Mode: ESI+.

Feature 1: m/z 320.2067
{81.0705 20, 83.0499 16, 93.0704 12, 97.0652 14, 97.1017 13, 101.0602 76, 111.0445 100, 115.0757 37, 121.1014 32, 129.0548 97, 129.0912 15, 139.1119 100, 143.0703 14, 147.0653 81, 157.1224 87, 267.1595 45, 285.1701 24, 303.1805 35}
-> Composition C15H30NO6+; not identified further. Observed at 1.0 min.
Assigned peaks: 81.0705 C6H9+; 83.0499 C5H7O+; 93.0704 C7H9+; 97.0652 C6H9O+; 97.1017 C7H13+; 101.0602 C5H9O2+; 111.0445 C6H7O2+; 115.0757 C6H11O2+; 121.1014 C9H13+; 129.0548 C6H9O3+; 129.0912 C7H13O2+; 139.1119 C9H15O+; 143.0703 C7H11O3+; 147.0653 C6H11O4+; 157.1224 C9H17O2+; 267.1595 C15H23O4+ (2 H2O + NH3 lost); 285.1701 C15H25O5+ (H2O + NH3 lost); 303.1805 C15H27O6+ (NH3 lost)

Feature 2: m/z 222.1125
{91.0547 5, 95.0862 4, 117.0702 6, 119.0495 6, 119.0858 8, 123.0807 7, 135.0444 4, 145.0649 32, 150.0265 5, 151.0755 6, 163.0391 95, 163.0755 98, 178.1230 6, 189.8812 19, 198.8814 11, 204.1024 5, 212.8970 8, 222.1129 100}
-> Composition C12H16NO3+; not identified further. Observed at 1.0 min.
Assigned peaks: 91.0547 C7H7+; 117.0702 C9H9+; 119.0495 C8H7O+; 119.0858 C9H11+; 123.0807 C8H11O+ (C4H5NO2 lost); 135.0444 C8H7O2+ (C4H9NO lost); 145.0649 C10H9O+ (C2H7NO2 lost); 151.0755 C9H11O2+ (C3H5NO lost); 163.0391 C9H7O3+ (C3H9N lost); 163.0755 C10H11O2+ (C2H5NO lost); 178.1230 C11H16NO+ (CO2 lost); 204.1024 C12H14NO2+ (H2O lost); 222.1129 C12H16NO3+ (precursor)

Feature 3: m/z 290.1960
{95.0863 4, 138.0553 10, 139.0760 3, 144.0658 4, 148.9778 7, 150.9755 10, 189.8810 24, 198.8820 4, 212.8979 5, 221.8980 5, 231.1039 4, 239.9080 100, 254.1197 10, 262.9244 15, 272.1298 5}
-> No annotation. Observed at 2.3 min.

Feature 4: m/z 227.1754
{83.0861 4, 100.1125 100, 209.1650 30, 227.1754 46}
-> Composition C12H23N2O2+; not identified further. Observed at 2.6 min.
Assigned peaks: 100.1125 C6H14N+; 209.1650 C12H21N2O+ (H2O lost); 227.1754 C12H23N2O2+ (precursor)

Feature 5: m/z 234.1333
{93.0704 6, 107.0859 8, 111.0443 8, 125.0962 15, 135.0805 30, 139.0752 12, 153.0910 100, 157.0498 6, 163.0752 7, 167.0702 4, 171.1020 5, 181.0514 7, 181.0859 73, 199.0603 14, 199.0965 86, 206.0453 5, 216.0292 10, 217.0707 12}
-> Likely formula C10H16O5 ([M+NH4]+, ion C10H20NO5+). Observed at 0.8 min.
Assigned peaks: 93.0704 C7H9+; 107.0859 C8H11+; 111.0443 C6H7O2+; 125.0962 C8H13O+; 135.0805 C9H11O+ (CH9NO4 lost); 139.0752 C8H11O2+ (C2H9NO3 lost); 153.0910 C9H13O2+ (CH7NO3 lost); 157.0498 C7H9O4+ (C3H11NO lost); 163.0752 C10H11O2+ (H9NO3 lost); 167.0702 C9H11O3+ (CH9NO2 lost); 171.1020 C9H15O3+ (CH5NO2 lost); 181.0859 C10H13O3+ (2 H2O + NH3 lost); 199.0965 C10H15O4+ (H2O + NH3 lost)

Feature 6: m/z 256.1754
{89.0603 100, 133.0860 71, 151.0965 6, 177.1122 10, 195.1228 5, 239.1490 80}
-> C10H22O6, seen as [M+NH4]+; assigned to pentaethylene glycol, OCCOCCOCCOCCOCCO. Likely class: Organooxygen compounds. Observed at 2.3 min.
Possible structures for C10H22O6 [M+NH4]+ (probability): 91% pentaethylene glycol, OCCOCCOCCOCCOCCO; 9% not listed
Assigned peaks: 89.0603 C4H9O2+ (*CCOCCO); 133.0860 C6H13O3+ (*CCOCCOCCO); 151.0965 C6H15O4+ (*OCCOCCOCCO); 177.1122 C8H17O4+ (*CCOCCOCCOCCO); 195.1228 C8H19O5+ (*OCCOCCOCCOCCO); 239.1490 C10H23O6+ (NH3 lost)

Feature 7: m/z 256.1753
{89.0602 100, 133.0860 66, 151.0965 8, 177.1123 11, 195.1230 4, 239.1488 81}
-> C10H22O6, seen as [M+NH4]+; assigned to pentaethylene glycol, OCCOCCOCCOCCOCCO. Likely class: Organooxygen compounds. Observed at 1.6 min.
Possible structures for C10H22O6 [M+NH4]+ (probability): 91% pentaethylene glycol, OCCOCCOCCOCCOCCO; 9% not listed
Assigned peaks: 89.0602 C4H9O2+ (*CCOCCO); 133.0860 C6H13O3+ (*CCOCCOCCO); 151.0965 C6H15O4+ (*OCCOCCOCCO); 177.1123 C8H17O4+ (*CCOCCOCCOCCO); 195.1230 C8H19O5+ (*OCCOCCOCCOCCO); 239.1488 C10H23O6+ (NH3 lost)

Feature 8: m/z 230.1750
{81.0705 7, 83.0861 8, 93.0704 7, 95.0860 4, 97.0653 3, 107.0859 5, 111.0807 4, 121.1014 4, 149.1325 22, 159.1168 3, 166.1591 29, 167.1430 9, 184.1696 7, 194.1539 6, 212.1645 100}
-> Likely formula C12H23NO3 ([M+H]+, ion C12H24NO3+). Likely class: Fatty Acyls. Observed at 2.4 min.
Possible structures for C12H23NO3 [M+H]+ (probability): 21% 12-amino-12-oxododecanoic acid, NC(=O)CCCCCCCCCCC(=O)O (in silico); 79% not listed
Assigned peaks: 81.0705 C6H9+; 83.0861 C6H11+; 93.0704 C7H9+; 107.0859 C8H11+; 149.1325 C11H17+ (CH7NO3 lost); 166.1591 C11H20N+ (CH2O2 + H2O lost); 167.1430 C11H19O+ (CH5NO2 lost); 184.1696 C11H22NO+ (CH2O2 lost); 194.1539 C12H20NO+ (2 H2O lost); 212.1645 C12H22NO2+ (H2O lost)

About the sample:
MS platform: Q Exactive
Run type: blank
Method: basic mobile phase
Dataset: 2D-DOM I
